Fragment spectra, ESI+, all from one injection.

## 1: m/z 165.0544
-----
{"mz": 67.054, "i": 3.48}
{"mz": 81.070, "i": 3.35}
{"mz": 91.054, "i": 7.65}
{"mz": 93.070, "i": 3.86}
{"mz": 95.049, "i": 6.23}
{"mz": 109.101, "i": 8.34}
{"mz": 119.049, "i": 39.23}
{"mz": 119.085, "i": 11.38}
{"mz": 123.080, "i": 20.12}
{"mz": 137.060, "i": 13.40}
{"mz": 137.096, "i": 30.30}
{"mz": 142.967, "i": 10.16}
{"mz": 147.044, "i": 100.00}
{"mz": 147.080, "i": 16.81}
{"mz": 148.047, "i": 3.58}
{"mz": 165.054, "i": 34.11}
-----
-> The ion is C9H9O3+. Likely class: Cinnamic acids and derivatives. Confidence 1.00. Observed at 84 s.
Assigned peaks: 91.054 C7H7+ | 95.049 C6H7O+ | 119.049 C8H7O+ | 137.060 C8H9O2+ | 147.044 C9H7O2+ | 165.054 C9H9O3+ precursor

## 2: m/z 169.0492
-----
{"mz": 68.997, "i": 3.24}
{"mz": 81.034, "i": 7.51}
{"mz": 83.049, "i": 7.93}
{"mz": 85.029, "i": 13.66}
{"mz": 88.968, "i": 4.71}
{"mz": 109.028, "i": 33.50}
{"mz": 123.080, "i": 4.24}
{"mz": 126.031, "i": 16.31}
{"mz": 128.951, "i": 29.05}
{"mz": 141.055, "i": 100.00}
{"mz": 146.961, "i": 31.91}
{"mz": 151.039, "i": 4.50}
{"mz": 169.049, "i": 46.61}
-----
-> Likely formula C8H8O4 ([M+H]+, ion C8H9O4+). Confidence 0.91. Observed at 85 s.
Assigned peaks: 81.034 C5H5O+ | 83.049 C5H7O+ | 85.029 C4H5O2+ | 109.028 C6H5O2+ | 126.031 C6H6O3+• | 141.055 C7H9O3+ | 151.039 C8H7O3+ | 169.049 C8H9O4+ precursor
Ranked candidates for C8H8O4 [M+H]+: 2,6-Dimethoxyquinone, COC1=CC(=O)C=C(OC)C1=O 33% | (4-methoxy-6-oxocyclohexa-1,3-dien-1-yl) formate, COC1=CC=C(OC=O)C(=O)C1 6% | not listed 61%

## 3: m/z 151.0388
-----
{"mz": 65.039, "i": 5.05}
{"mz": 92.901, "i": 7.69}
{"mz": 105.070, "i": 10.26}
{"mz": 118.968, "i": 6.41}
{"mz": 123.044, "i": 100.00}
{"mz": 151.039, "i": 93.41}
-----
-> The ion is C8H7O3+. Confidence 0.99. Observed at 86 s.
Assigned peaks: 65.039 C5H5+ | 123.044 C7H7O2+ | 151.039 C8H7O3+ precursor

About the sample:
Organism: Homo sapiens
MS platform: Q Exactive
This injection: extract: ethanol-water (9:1); time: visit 2; treatment: baseline (normal sleep); material: stool; method: C18 reverse phase, positive mode, Q Exactive
Data set: ONR Primary - Stool
Accession: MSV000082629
